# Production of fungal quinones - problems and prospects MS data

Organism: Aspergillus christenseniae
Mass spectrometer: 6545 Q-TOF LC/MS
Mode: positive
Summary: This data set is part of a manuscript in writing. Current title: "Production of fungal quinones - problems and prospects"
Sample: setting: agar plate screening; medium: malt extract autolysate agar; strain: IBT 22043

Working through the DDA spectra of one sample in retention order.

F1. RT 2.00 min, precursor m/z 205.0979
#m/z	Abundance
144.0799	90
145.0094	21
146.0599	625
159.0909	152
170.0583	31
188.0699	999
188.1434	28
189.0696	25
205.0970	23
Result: Putatively Tryptophan (C11H12N2O2, [M+H]+): NC(Cc1c[nH]c2ccccc12)C(=O)O Could also be O=C(O)CNCc1c[nH]c2ccccc12. (Organoheterocyclic compounds > Indoles and derivatives).
Peak formulas, by exact mass: 205.0970 C11H13N2O2+ precursor; 188.0699 C11H10NO2+ (loss of NH3); 170.0583 C11H8NO+ (loss of H2O + NH3); 159.0909 C10H11N2+ (loss of CH2O2); 146.0599 C9H8NO+ (loss of C2H5NO); 144.0799 C10H10N+ (loss of CH3NO2)

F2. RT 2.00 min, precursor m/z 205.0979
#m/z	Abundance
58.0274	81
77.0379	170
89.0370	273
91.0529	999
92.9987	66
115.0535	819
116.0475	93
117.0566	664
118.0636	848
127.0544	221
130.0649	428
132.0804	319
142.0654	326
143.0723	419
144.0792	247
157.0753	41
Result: C11H13N2O2+; most likely C11H12N2O2 as [M+H]+. No structure assigned. Confidence 0.96.
Structure candidates for C11H12N2O2 [M+H]+, most likely first: 30% Tryptophan, NC(Cc1c[nH]c2ccccc12)C(=O)O; 70% something else
Peak formulas, by exact mass: 157.0753 C10H9N2+ (loss of CH4O2); 144.0792 C10H10N+ (loss of CH3NO2); 143.0723 C10H9N+•; 132.0804 C9H10N+ (loss of C2H3NO2); 130.0649 C9H8N+ (loss of C2H5NO2); 127.0544 C10H7+ (loss of CH6N2O2); 118.0636 C8H8N+ (loss of C3H5NO2); 117.0566 C8H7N+•; 115.0535 C9H7+ (loss of C2H6N2O2); 91.0529 C7H7+ (loss of C4H6N2O2); 89.0370 C7H5+ (loss of C4H8N2O2); 77.0379 C6H5+ (loss of C5H8N2O2); 58.0274 C2H4NO+ (loss of C9H9NO)

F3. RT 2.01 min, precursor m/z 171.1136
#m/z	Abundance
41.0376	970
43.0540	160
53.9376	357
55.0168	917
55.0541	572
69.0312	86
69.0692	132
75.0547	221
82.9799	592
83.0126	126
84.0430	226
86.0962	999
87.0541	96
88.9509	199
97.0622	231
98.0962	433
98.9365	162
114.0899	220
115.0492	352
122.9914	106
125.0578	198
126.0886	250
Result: The ion is C8H15N2O2+. Confidence 0.96.
Peak formulas, by exact mass: 115.0492 C4H7N2O2+ (loss of C4H8); 114.0899 C6H12NO+ (loss of C2H3NO); 98.0962 C6H12N+ (loss of C2H3NO2); 87.0541 C3H7N2O+ (loss of C5H8O); 86.0962 C5H12N+ (loss of C3H3NO2); 84.0430 C4H6NO+ (loss of C4H9NO); 83.0126 C4H3O2+ (loss of C4H12N2); 75.0547 C2H7N2O+ (loss of C6H8O); 69.0692 C5H9+ (loss of C3H6N2O2); 55.0541 C4H7+ (loss of C4H8N2O2); 55.0168 C3H3O+ (loss of C5H12N2O); 43.0540 C3H7+ (loss of C5H8N2O2); 41.0376 C3H5+ (loss of C5H10N2O2)

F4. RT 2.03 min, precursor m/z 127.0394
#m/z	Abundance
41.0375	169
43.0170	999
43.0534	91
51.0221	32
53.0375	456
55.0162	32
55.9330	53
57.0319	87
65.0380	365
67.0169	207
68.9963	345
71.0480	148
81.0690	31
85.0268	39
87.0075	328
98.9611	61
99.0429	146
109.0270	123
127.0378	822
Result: The ion is C6H7O3+. Likely class: Pyrans. Confidence 0.99.
Peak formulas, by exact mass: 127.0378 C6H7O3+ precursor; 109.0270 C6H5O2+ (loss of H2O); 99.0429 C5H7O2+ (loss of CO); 87.0075 C3H3O3+ (loss of C3H4); 71.0480 C4H7O+ (loss of C2O2); 68.9963 C3HO2+ (loss of C3H6O); 67.0169 C4H3O+ (loss of C2H4O2); 65.0380 C5H5+ (loss of CH2O3); 53.0375 C4H5+ (loss of C2H2O3); 43.0534 C3H7+ (loss of C3O3); 43.0170 C2H3O+ (loss of C4H4O2); 41.0375 C3H5+ (loss of C3H2O3)

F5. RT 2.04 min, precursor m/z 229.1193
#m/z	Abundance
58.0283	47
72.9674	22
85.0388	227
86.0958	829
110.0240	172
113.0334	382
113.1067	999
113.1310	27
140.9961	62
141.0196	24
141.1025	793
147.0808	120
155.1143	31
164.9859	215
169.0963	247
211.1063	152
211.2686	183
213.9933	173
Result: C10H17N2O4+; most likely C10H16N2O4 as [M+H]+. No structure assigned. Likely class: Carboxylic acids and derivatives. Confidence 0.93.
Structure candidates for C10H16N2O4 [M+H]+, most likely first: 10% 2-(5-butan-2-yl-3,6-dioxopiperazin-2-yl)acetic acid, CCC(C)C1NC(=O)C(CC(=O)O)NC1=O (in silico); 9% CC(C)CC1NC(=O)C(CC(=O)O)NC1=O; 81% something else
Peak formulas, by exact mass: 211.1063 C10H15N2O3+ (loss of H2O); 169.0963 C8H13N2O2+ (loss of C2H4O2); 113.1067 C6H13N2+ (loss of C4H4O4); 113.0334 C4H5N2O2+ (loss of C6H12O2); 86.0958 C5H12N+ (loss of C5H5NO4); 85.0388 C3H5N2O+ (loss of C7H12O3); 58.0283 C2H4NO+ (loss of C8H13NO3)

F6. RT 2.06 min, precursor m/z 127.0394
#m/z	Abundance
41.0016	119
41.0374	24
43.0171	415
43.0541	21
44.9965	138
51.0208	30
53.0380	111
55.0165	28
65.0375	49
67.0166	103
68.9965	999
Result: The ion is C6H7O3+. Confidence 0.99.
Peak formulas, by exact mass: 68.9965 C3HO2+ (loss of C3H6O); 67.0166 C4H3O+ (loss of C2H4O2); 65.0375 C5H5+ (loss of CH2O3); 53.0380 C4H5+ (loss of C2H2O3); 44.9965 CHO2+ (loss of C5H6O); 43.0171 C2H3O+ (loss of C4H4O2); 41.0016 C2HO+ (loss of C4H6O2)

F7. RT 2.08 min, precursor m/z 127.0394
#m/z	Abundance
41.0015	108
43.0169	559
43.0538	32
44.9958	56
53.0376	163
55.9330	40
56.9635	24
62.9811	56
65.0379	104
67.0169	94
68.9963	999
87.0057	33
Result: The ion is C6H7O3+. Confidence 0.99.
Peak formulas, by exact mass: 68.9963 C3HO2+ (loss of C3H6O); 67.0169 C4H3O+ (loss of C2H4O2); 65.0379 C5H5+ (loss of CH2O3); 53.0376 C4H5+ (loss of C2H2O3); 43.0169 C2H3O+ (loss of C4H4O2); 41.0015 C2HO+ (loss of C4H6O2)

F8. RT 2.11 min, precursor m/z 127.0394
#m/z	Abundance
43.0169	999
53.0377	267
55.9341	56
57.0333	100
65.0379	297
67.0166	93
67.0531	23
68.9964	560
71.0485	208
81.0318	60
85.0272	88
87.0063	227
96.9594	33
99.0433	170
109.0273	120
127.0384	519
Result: The ion is C6H7O3+. Likely class: Pyrans. Confidence 0.99.
Peak formulas, by exact mass: 127.0384 C6H7O3+ precursor; 109.0273 C6H5O2+ (loss of H2O); 99.0433 C5H7O2+ (loss of CO); 87.0063 C3H3O3+ (loss of C3H4); 85.0272 C4H5O2+ (loss of C2H2O); 71.0485 C4H7O+ (loss of C2O2); 68.9964 C3HO2+ (loss of C3H6O); 67.0166 C4H3O+ (loss of C2H4O2); 65.0379 C5H5+ (loss of CH2O3); 57.0333 C3H5O+ (loss of C3H2O2); 53.0377 C4H5+ (loss of C2H2O3); 43.0169 C2H3O+ (loss of C4H4O2)

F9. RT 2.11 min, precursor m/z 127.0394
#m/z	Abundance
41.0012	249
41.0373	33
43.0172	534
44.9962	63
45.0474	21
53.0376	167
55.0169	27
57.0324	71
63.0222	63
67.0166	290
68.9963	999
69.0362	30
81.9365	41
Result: The ion is C6H7O3+. Confidence 0.99.
Peak formulas, by exact mass: 68.9963 C3HO2+ (loss of C3H6O); 67.0166 C4H3O+ (loss of C2H4O2); 63.0222 C5H3+ (loss of CH2O2 + H2O); 57.0324 C3H5O+ (loss of C3H2O2); 53.0376 C4H5+ (loss of C2H2O3); 44.9962 CHO2+ (loss of C5H6O); 43.0172 C2H3O+ (loss of C4H4O2); 41.0012 C2HO+ (loss of C4H6O2)

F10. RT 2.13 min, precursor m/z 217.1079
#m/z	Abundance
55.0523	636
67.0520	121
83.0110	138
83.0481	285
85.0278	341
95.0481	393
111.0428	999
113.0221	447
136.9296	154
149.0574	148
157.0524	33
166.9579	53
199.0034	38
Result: The ion is C10H17O5+. Confidence 0.93.
Peak formulas, by exact mass: 113.0221 C5H5O3+ (loss of C5H12O2); 111.0428 C6H7O2+ (loss of C4H10O3); 95.0481 C6H7O+ (loss of C4H10O4); 85.0278 C4H5O2+ (loss of C6H12O3); 83.0481 C5H7O+ (loss of C5H10O4)

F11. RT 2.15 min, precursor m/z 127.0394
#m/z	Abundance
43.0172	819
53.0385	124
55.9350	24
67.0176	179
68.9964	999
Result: The ion is C6H7O3+. Confidence 0.99.
Peak formulas, by exact mass: 68.9964 C3HO2+ (loss of C3H6O); 67.0176 C4H3O+ (loss of C2H4O2); 53.0385 C4H5+ (loss of C2H2O3); 43.0172 C2H3O+ (loss of C4H4O2)

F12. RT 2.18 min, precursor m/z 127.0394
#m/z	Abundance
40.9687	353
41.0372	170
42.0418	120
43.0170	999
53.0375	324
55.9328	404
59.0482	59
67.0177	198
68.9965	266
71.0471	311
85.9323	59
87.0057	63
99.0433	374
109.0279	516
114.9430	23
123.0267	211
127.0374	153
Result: The ion is C6H7O3+. Confidence 1.00.
Peak formulas, by exact mass: 127.0374 C6H7O3+ precursor; 109.0279 C6H5O2+ (loss of H2O); 99.0433 C5H7O2+ (loss of CO); 68.9965 C3HO2+ (loss of C3H6O); 67.0177 C4H3O+ (loss of C2H4O2); 53.0375 C4H5+ (loss of C2H2O3); 43.0170 C2H3O+ (loss of C4H4O2)

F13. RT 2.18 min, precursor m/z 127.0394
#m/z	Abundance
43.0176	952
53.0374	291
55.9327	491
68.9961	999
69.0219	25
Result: The ion is C6H7O3+. Confidence 1.00.
Peak formulas, by exact mass: 68.9961 C3HO2+ (loss of C3H6O); 53.0374 C4H5+ (loss of C2H2O3); 43.0176 C2H3O+ (loss of C4H4O2)

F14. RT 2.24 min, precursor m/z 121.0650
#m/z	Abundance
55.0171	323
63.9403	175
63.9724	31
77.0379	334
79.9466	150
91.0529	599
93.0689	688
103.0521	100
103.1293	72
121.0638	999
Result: The ion is C8H9O+. Likely class: Benzene and substituted derivatives. Confidence 1.00.
Peak formulas, by exact mass: 121.0638 C8H9O+ precursor; 93.0689 C7H9+ (loss of CO); 91.0529 C7H7+ (loss of CH2O); 77.0379 C6H5+ (loss of C2H4O); 55.0171 C3H3O+ (loss of C5H6)

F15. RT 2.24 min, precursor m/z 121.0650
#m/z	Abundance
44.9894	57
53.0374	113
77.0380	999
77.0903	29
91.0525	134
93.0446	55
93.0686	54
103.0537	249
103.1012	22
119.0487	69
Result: The ion is C8H9O+. Confidence 0.99.
Peak formulas, by exact mass: 103.0537 C8H7+ (loss of H2O); 93.0686 C7H9+ (loss of CO); 77.0380 C6H5+ (loss of C2H4O); 53.0374 C4H5+ (loss of C4H4O)

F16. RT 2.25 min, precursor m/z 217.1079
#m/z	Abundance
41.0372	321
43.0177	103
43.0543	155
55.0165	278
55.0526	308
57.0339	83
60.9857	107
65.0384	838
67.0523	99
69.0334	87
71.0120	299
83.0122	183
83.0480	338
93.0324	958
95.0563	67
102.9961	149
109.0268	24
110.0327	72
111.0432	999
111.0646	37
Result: C10H17O5+; most likely C10H16O5 as [M+H]+. No structure assigned. Confidence 0.92.
Structure candidates for C10H16O5 [M+H]+, most likely first: 11% CC(C)C(=O)OC1COC2C(O)COC12; 89% something else
Peak formulas, by exact mass: 111.0432 C6H7O2+ (loss of C4H10O3); 93.0324 C6H5O+ (loss of C4H12O4); 83.0480 C5H7O+ (loss of C5H10O4); 83.0122 C4H3O2+ (loss of C6H14O3); 71.0120 C3H3O2+ (loss of C7H14O3); 69.0334 C4H5O+ (loss of C6H12O4); 65.0384 C5H5+ (loss of C5H12O5); 57.0339 C3H5O+ (loss of C7H12O4); 55.0165 C3H3O+ (loss of C7H14O4); 43.0543 C3H7+ (loss of C7H10O5); 43.0177 C2H3O+ (loss of C8H14O4)

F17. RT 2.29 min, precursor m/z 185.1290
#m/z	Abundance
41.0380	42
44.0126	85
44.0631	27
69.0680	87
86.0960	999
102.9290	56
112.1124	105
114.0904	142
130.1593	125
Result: C9H17N2O2+; most likely C9H16N2O2 as [M+H]+. No structure assigned. Likely class: Carboxylic acids and derivatives. Confidence 0.94.
Structure candidates for C9H16N2O2 [M+H]+, most likely first: 32% 3-[(2S)-Butan-2-yl]-6-methylpiperazine-2,5-dione, CCC(C)C1NC(=O)C(C)NC1=O; 7% 3-methyl-6-(2-methylpropyl)piperazine-2,5-dione, CC(C)CC1NC(=O)C(C)NC1=O; 61% something else
Peak formulas, by exact mass: 114.0904 C6H12NO+ (loss of C3H5NO); 86.0960 C5H12N+ (loss of C4H5NO2); 44.0126 CH2NO+ (loss of C8H15NO); 41.0380 C3H5+ (loss of C6H12N2O2)

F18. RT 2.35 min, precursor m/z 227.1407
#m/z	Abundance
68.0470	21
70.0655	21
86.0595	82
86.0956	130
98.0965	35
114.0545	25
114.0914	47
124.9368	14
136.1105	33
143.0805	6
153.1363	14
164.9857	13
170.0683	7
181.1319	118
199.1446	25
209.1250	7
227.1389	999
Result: C11H19N2O3+; most likely C11H18N2O3 as [M+H]+. No structure assigned. Likely class: Carboxylic acids and derivatives. Confidence 0.94.
Structure candidates for C11H18N2O3 [M+H]+, most likely first: 27% CC(C)CC1NC(=O)C2C(O)CCN2C1=O; 12% cyclo(L-Leu-L-4-Hyp), CC(C)CC1NC(=O)C2CC(O)CN2C1=O; 9% cyclo(2-Hydroxy-Pro-Leu), CC(C)CC1NC(=O)C2(O)CCCN2C1=O; 6% CCC(C)C1NC(=O)C2C(O)CCN2C1=O; 6% CC(C)CC1N=C(O)C2CCC(O)N2C1=O; 40% something else
Peak formulas, by exact mass: 227.1389 C11H19N2O3+ precursor; 181.1319 C10H17N2O+ (loss of CH2O2); 143.0805 C6H11N2O2+ (loss of C5H8O); 136.1105 C9H14N+ (loss of C2H5NO3); 114.0914 C6H12NO+ (loss of C5H7NO2); 114.0545 C5H8NO2+ (loss of C6H11NO); 98.0965 C6H12N+ (loss of C5H7NO3); 86.0956 C5H12N+ (loss of C6H7NO3); 86.0595 C4H8NO+ (loss of C7H11NO2); 70.0655 C4H8N+ (loss of C7H11NO3)

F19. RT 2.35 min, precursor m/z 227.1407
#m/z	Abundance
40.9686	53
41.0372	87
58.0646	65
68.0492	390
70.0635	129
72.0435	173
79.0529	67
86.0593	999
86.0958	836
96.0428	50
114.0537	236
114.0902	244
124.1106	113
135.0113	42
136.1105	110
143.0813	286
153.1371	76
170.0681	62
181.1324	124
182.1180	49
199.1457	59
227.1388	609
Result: [M+H]+, C11H18N2O3, CC(C)CC1NC(=O)C2CC(O)CN2C1=O, cyclo(L-Leu-L-4-Hyp) [level 2] A positional isomer or stereoisomer could give the same spectrum. Belongs to Carboxylic acids and derivatives.
Peak formulas, by exact mass: 227.1388 C11H19N2O3+ precursor; 181.1324 C10H17N2O+ (loss of CH2O2); 153.1371 C9H17N2+ (loss of C2H2O3); 143.0813 C6H11N2O2+ (loss of C5H8O); 136.1105 C9H14N+ (loss of C2H5NO3); 124.1106 C8H14N+ (loss of C3H5NO3); 114.0902 C6H12NO+ (loss of C5H7NO2); 114.0537 C5H8NO2+ (loss of C6H11NO); 86.0958 C5H12N+ (loss of C6H7NO3); 86.0593 C4H8NO+ (loss of C7H11NO2); 72.0435 C3H6NO+ (loss of C8H13NO2); 68.0492 C4H6N+ (loss of C7H13NO3); 58.0646 C3H8N+ (loss of C8H11NO3)

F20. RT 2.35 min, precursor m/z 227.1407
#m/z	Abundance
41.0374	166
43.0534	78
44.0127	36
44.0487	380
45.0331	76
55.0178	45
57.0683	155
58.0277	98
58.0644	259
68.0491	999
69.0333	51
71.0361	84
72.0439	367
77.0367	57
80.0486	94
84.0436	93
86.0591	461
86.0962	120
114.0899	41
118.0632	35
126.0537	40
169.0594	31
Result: [M+H]+ of C11H18N2O3. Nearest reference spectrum cyclo(L-Leu-L-4-Hyp), CC(C)CC1NC(=O)C2CC(O)CN2C1=O; the fit is partial, so an isomer is as likely. (Carboxylic acids and derivatives).
Peak formulas, by exact mass: 169.0594 C7H9N2O3+ (loss of C4H10); 126.0537 C6H8NO2+ (loss of C5H11NO); 114.0899 C6H12NO+ (loss of C5H7NO2); 86.0962 C5H12N+ (loss of C6H7NO3); 86.0591 C4H8NO+ (loss of C7H11NO2); 80.0486 C5H6N+ (loss of C6H13NO3); 72.0439 C3H6NO+ (loss of C8H13NO2); 68.0491 C4H6N+ (loss of C7H13NO3); 58.0644 C3H8N+ (loss of C8H11NO3); 58.0277 C2H4NO+ (loss of C9H15NO2); 45.0331 C2H5O+ (loss of C9H14N2O2); 44.0487 C2H6N+ (loss of C9H13NO3); 44.0127 CH2NO+ (loss of C10H17NO2); 43.0534 C3H7+ (loss of C8H12N2O3); 41.0374 C3H5+ (loss of C8H14N2O3)

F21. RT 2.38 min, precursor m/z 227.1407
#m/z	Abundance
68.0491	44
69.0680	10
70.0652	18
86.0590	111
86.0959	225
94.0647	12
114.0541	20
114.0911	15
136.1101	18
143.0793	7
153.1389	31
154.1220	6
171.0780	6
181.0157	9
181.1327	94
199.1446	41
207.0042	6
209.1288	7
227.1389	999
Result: C11H19N2O3+; most likely C11H18N2O3 as [M+H]+. No structure assigned. Likely class: Carboxylic acids and derivatives. Confidence 0.96.
Structure candidates for C11H18N2O3 [M+H]+, most likely first: 27% CC(C)CC1NC(=O)C2C(O)CCN2C1=O; 12% cyclo(L-Leu-L-4-Hyp), CC(C)CC1NC(=O)C2CC(O)CN2C1=O; 9% cyclo(2-Hydroxy-Pro-Leu), CC(C)CC1NC(=O)C2(O)CCCN2C1=O; 6% CCC(C)C1NC(=O)C2C(O)CCN2C1=O; 6% CC(C)CC1N=C(O)C2CCC(O)N2C1=O; 40% something else
Peak formulas, by exact mass: 227.1389 C11H19N2O3+ precursor; 181.1327 C10H17N2O+ (loss of CH2O2); 114.0911 C6H12NO+ (loss of C5H7NO2); 114.0541 C5H8NO2+ (loss of C6H11NO); 94.0647 C6H8N+ (loss of C5H11NO3); 86.0959 C5H12N+ (loss of C6H7NO3); 86.0590 C4H8NO+ (loss of C7H11NO2); 70.0652 C4H8N+ (loss of C7H11NO3); 68.0491 C4H6N+ (loss of C7H13NO3)

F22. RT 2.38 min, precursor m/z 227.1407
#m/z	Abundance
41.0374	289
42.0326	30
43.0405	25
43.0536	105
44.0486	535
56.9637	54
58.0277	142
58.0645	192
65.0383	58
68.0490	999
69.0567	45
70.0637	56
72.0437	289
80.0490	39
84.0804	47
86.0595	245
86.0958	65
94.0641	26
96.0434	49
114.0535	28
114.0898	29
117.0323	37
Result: C11H19N2O3+; most likely C11H18N2O3 as [M+H]+. No structure assigned. Likely class: Carboxylic acids and derivatives. Confidence 0.95.
Structure candidates for C11H18N2O3 [M+H]+, most likely first: 36% cyclo(L-Leu-L-4-Hyp), CC(C)CC1NC(=O)C2CC(O)CN2C1=O; 6% CC(C)CC1NC(=O)C2C(O)CCN2C1=O; 6% CC(C)CC1N=C(O)C2CCC(O)N2C1=O; 52% something else
Peak formulas, by exact mass: 96.0434 C5H6NO+ (loss of C6H13NO2); 86.0958 C5H12N+ (loss of C6H7NO3); 86.0595 C4H8NO+ (loss of C7H11NO2); 84.0804 C5H10N+ (loss of C6H9NO3); 72.0437 C3H6NO+ (loss of C8H13NO2); 70.0637 C4H8N+ (loss of C7H11NO3); 68.0490 C4H6N+ (loss of C7H13NO3); 65.0383 C5H5+ (loss of C6H14N2O3); 58.0645 C3H8N+ (loss of C8H11NO3); 58.0277 C2H4NO+ (loss of C9H15NO2); 44.0486 C2H6N+ (loss of C9H13NO3); 43.0536 C3H7+ (loss of C8H12N2O3); 41.0374 C3H5+ (loss of C8H14N2O3)

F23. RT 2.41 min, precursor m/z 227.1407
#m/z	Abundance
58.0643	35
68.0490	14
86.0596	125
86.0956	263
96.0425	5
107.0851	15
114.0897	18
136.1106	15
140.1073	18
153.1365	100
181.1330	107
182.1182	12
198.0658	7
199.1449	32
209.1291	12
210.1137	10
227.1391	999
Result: C11H19N2O3+; most likely C11H18N2O3 as [M+H]+. No structure assigned. Likely class: Carboxylic acids and derivatives. Confidence 0.97.
Structure candidates for C11H18N2O3 [M+H]+, most likely first: 27% CC(C)CC1NC(=O)C2C(O)CCN2C1=O; 12% cyclo(L-Leu-L-4-Hyp), CC(C)CC1NC(=O)C2CC(O)CN2C1=O; 9% cyclo(2-Hydroxy-Pro-Leu), CC(C)CC1NC(=O)C2(O)CCCN2C1=O; 6% CCC(C)C1NC(=O)C2C(O)CCN2C1=O; 6% CC(C)CC1N=C(O)C2CCC(O)N2C1=O; 40% something else
Peak formulas, by exact mass: 227.1391 C11H19N2O3+ precursor; 181.1330 C10H17N2O+ (loss of CH2O2); 136.1106 C9H14N+ (loss of C2H5NO3); 114.0897 C6H12NO+ (loss of C5H7NO2); 107.0851 C8H11+ (loss of C3H8N2O3); 86.0956 C5H12N+ (loss of C6H7NO3); 86.0596 C4H8NO+ (loss of C7H11NO2); 68.0490 C4H6N+ (loss of C7H13NO3); 58.0643 C3H8N+ (loss of C8H11NO3)

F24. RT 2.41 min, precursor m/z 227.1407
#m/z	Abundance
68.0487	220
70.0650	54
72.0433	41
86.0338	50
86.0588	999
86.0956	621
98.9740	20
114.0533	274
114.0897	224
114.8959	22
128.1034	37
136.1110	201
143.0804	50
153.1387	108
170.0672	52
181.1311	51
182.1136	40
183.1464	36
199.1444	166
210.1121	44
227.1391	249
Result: C11H18N2O3, seen as [M+H]+. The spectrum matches cyclo(L-Leu-L-4-Hyp), CC(C)CC1NC(=O)C2CC(O)CN2C1=O (MSI level 2). Isomers are not excluded. Belongs to Organic acids and derivatives > Carboxylic acids and derivatives.
Peak formulas, by exact mass: 227.1391 C11H19N2O3+ precursor; 210.1121 C11H16NO3+ (loss of NH3); 143.0804 C6H11N2O2+ (loss of C5H8O); 136.1110 C9H14N+ (loss of C2H5NO3); 114.0897 C6H12NO+ (loss of C5H7NO2); 114.0533 C5H8NO2+ (loss of C6H11NO); 86.0956 C5H12N+ (loss of C6H7NO3); 86.0588 C4H8NO+ (loss of C7H11NO2); 72.0433 C3H6NO+ (loss of C8H13NO2); 70.0650 C4H8N+ (loss of C7H11NO3); 68.0487 C4H6N+ (loss of C7H13NO3)

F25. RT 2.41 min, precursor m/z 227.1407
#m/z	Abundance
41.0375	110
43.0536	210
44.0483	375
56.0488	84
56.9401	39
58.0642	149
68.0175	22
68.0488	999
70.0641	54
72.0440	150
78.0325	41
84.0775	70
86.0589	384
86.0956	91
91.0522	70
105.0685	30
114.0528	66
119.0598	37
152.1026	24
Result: C11H19N2O3+; most likely C11H18N2O3 as [M+H]+. No structure assigned. Likely class: Carboxylic acids and derivatives. Confidence 0.96.
Structure candidates for C11H18N2O3 [M+H]+, most likely first: 37% cyclo(L-Leu-L-4-Hyp), CC(C)CC1NC(=O)C2CC(O)CN2C1=O; 6% CC(C)CC1NC(=O)C2C(O)CCN2C1=O; 6% CC(C)CC1N=C(O)C2CCC(O)N2C1=O; 51% something else
Peak formulas, by exact mass: 86.0956 C5H12N+ (loss of C6H7NO3); 86.0589 C4H8NO+ (loss of C7H11NO2); 78.0325 C5H4N+ (loss of C6H15NO3); 72.0440 C3H6NO+ (loss of C8H13NO2); 70.0641 C4H8N+ (loss of C7H11NO3); 68.0488 C4H6N+ (loss of C7H13NO3); 58.0642 C3H8N+ (loss of C8H11NO3); 56.0488 C3H6N+ (loss of C8H13NO3); 44.0483 C2H6N+ (loss of C9H13NO3); 43.0536 C3H7+ (loss of C8H12N2O3); 41.0375 C3H5+ (loss of C8H14N2O3)
